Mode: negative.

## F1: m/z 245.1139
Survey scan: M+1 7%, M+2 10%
- big peaks: 227.104 [C10H15N2O4- loss of H2O],183.114 [C9H15N2O2- loss of CH2O3],130.087 [C6H12NO2- loss of C4H5NO3]
- mid-size peaks: 229.990,210.077 [C10H12NO4- loss of H2O + NH3],156.103 [C8H14NO2- loss of C2H3NO3],140.071 [C7H10NO2- loss of C3H7NO3],113.036 [C4H5N2O2- loss of C6H12O3],80.965,79.957
What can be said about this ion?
Likely formula C10H18N2O5 ([M-H]-, ion C10H17N2O5-). Likely class: Carboxylic acids and derivatives. Estimated probability 0.97. It comes off at 176 s. CE 30.
Structure candidates for C10H18N2O5 [M-H]-, most likely first: 16% aspartylleucine, CC(C)CC(NC(=O)C(N)CC(=O)O)C(=O)O; 14% Asp-Ile, CCC(C)C(NC(=O)C(N)CC(=O)O)C(=O)O; 70% none of these

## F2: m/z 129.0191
- big peaks: 129.019 [precursor],85.029 [C4H5O2- loss of CO2]
- mid-size peaks: 101.024 [C4H5O3- loss of CO],44.998 [CHO2- loss of C4H4O2]
- small peaks: 88.040
Best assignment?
Likely formula C5H6O4 ([M-H]-, ion C5H5O4-). Estimated probability 0.97. It comes off at 176 s. CE 30.
Structure candidates for C5H6O4 [M-H]-, most likely first: 34% Citraconic acid, CC(=CC(=O)O)C(=O)O; 7% 2-methyl-3,4-dioxobutanoic acid, CC(C(=O)O)C(=O)C=O; 4% O=C1CCC(C(=O)O)O1; 4% 2,5-dioxopentanoic acid, O=CCCC(=O)C(=O)O; 51% none of these

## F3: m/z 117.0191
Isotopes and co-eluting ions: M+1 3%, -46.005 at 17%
- big peaks: 117.019 [precursor],73.029 [C3H5O2- loss of CO2]
- mid-size peaks: 99.008 [C4H3O3- loss of H2O],71.050
- small peaks: 59.014 [C2H3O2- loss of C2H2O2]
Best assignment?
The ion is C4H5O4-. Estimated probability 1.00. It comes off at 176 s. CE 30.

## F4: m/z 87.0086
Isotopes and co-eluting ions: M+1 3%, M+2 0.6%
- big peaks: 87.009 [precursor]
- small peaks: 44.014,43.019 [C2H3O- loss of CO2],41.003 [C2HO- loss of CH2O2]
Annotation?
The ion is C3H3O3-. Estimated probability 1.00. It comes off at 177 s. CE 30.

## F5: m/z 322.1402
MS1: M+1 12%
- big peaks: 240.124 [C12H18NO4- loss of C3H2N2O]
- mid-size peaks: 322.141 [precursor],278.150 [C14H20N3O3- loss of CO2],207.078 [C10H11N2O3- loss of C5H9NO2],179.046 [C8H7N2O3- loss of C7H13NO2],114.056 [C5H8NO2-],82.030 [C4H4NO-],80.965
- small peaks: 278.972,216.967,196.241
Which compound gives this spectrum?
Likely formula C15H21N3O5 ([M-H]-, ion C15H20N3O5-). Estimated probability 0.97. It comes off at 178 s. CE 30.
Structure candidates for C15H21N3O5 [M-H]-, most likely first: 21% O=C1CCC(C(=O)N2CCCC2C(=O)N2CCCC2C(=O)O)N1 (in silico); 79% none of these

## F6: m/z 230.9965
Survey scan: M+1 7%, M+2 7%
- big peaks: 230.997 [precursor]
- mid-size peaks: 215.973 [C7H4O6S-•]
- small peaks: 187.110,186.934,157.931,151.040 [C8H7O3- loss of SO3],80.965 [HO3S- loss of C8H6O3],74.991 [C2H3OS- loss of C6H4O5],58.996 [C2H3S- loss of C6H4O6]
Best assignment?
Likely formula C8H8O6S ([M-H]-, ion C8H7O6S-). Estimated probability 0.95. It comes off at 178 s. CE 30.
Structure candidates for C8H8O6S [M-H]-, most likely first: 34% 5-formyl-2-hydroxy-3-methoxybenzenesulfonic acid, COc1cc(C=O)cc(S(=O)(=O)O)c1O; 8% 3-formyl-4-hydroxy-5-methoxybenzenesulfonic acid, COc1cc(S(=O)(=O)O)cc(C=O)c1O; 4% COc1cc2oc1c(OC)c2S(=O)(=O)O; 54% none of these

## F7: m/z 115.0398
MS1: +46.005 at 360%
- big peaks: 115.040 [precursor]
- mid-size peaks: 74.025,71.050 [C4H7O- loss of CO2],59.014 [C2H3O2- loss of C3H4O]
- small peaks: 71.014 [C3H3O2- loss of C2H4O]
Best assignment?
Likely formula C5H8O3 ([M-H]-, ion C5H7O3-). Estimated probability 0.97. It comes off at 179 s. CE 30.
Structure candidates for C5H8O3 [M-H]-, most likely first: 34% 5-oxopentanoate, O=CCCCC(=O)O; 66% none of these

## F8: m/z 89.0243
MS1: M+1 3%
- big peaks: 89.024 [precursor]
- mid-size peaks: 43.019 [C2H3O- loss of CH2O2]
- small peaks: 87.009,71.014 [C3H3O2- loss of H2O],60.993 [CHO3- loss of C2H4],59.014 [C2H3O2- loss of CH2O],41.003 [C2HO- loss of CH4O2]
What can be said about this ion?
The ion is C3H5O3-. Estimated probability 1.00. It comes off at 179 s. CE 30.

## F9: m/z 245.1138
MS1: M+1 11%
- big peaks: 215.104 [C9H15N2O4- loss of CH2O],130.087 [C6H12NO2- loss of C4H5NO3]
- mid-size peaks: 227.104 [C10H15N2O4- loss of H2O],210.077 [C10H12NO4- loss of H2O + NH3],183.115 [C9H15N2O2- loss of CH2O3],171.113 [C8H15N2O2- loss of C2H2O3],129.103 [C6H13N2O- loss of C4H4O4],116.071 [C5H10NO2- loss of C5H7NO3],80.965,79.957
- small peaks: 245.113 [precursor],180.905,166.088 [C9H12NO2- loss of CH5NO3],156.103 [C8H14NO2- loss of C2H3NO3],113.035 [C4H5N2O2- loss of C6H12O3]
Which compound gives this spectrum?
Likely formula C10H18N2O5 ([M-H]-, ion C10H17N2O5-). Estimated probability 0.99. It comes off at 180 s. CE 30.
Structure candidates for C10H18N2O5 [M-H]-, most likely first: 8% Asp-Ile, CCC(C)C(NC(=O)C(N)CC(=O)O)C(=O)O; 6% aspartylleucine, CC(C)CC(NC(=O)C(N)CC(=O)O)C(=O)O; 86% none of these

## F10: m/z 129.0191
- big peaks: 85.029 [C4H5O2- loss of CO2]
- mid-size peaks: 129.019 [precursor]
- small peaks: 101.024 [C4H5O3- loss of CO],44.998 [CHO2- loss of C4H4O2]
Annotation?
Likely formula C5H6O4 ([M-H]-, ion C5H5O4-). Estimated probability 0.98. It comes off at 180 s. CE 30.
Structure candidates for C5H6O4 [M-H]-, most likely first: 34% Citraconic acid, CC(=CC(=O)O)C(=O)O; 7% 2-methyl-3,4-dioxobutanoic acid, CC(C(=O)O)C(=O)C=O; 4% O=C1CCC(C(=O)O)O1; 4% 2,5-dioxopentanoic acid, O=CCCC(=O)C(=O)O; 51% none of these

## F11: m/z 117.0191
- big peaks: 117.019 [precursor],73.029 [C3H5O2- loss of CO2],71.050
- mid-size peaks: 99.009 [C4H3O3- loss of H2O]
- small peaks: 59.014 [C2H3O2- loss of C2H2O2]
Identity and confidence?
The ion is C4H5O4-. Estimated probability 1.00. It comes off at 180 s. CE 30.

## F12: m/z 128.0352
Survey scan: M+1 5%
- big peaks: 128.035 [precursor],85.029 [C4H5O2- loss of HNCO]
- mid-size peaks: 41.998 [CNO- loss of C4H6O2]
- small peaks: 101.024 [C4H5O3- loss of HCN],85.004,44.998 [CHO2- loss of C4H5NO]
Identity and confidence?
The ion is C5H6NO3-. May be an in-source fragment. Estimated probability 1.00. It comes off at 181 s. CE 30.

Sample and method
Organism or sample type: Mus musculus
Acquired on: Thermo Orbitrap Exploris 120
Strain: C57BL/6J
Material: ileal contents
Treatment: saline control (gavage)
Extract: 80% methanol-water
Dose: 0 mg/kg
Time: 8 weeks
Project: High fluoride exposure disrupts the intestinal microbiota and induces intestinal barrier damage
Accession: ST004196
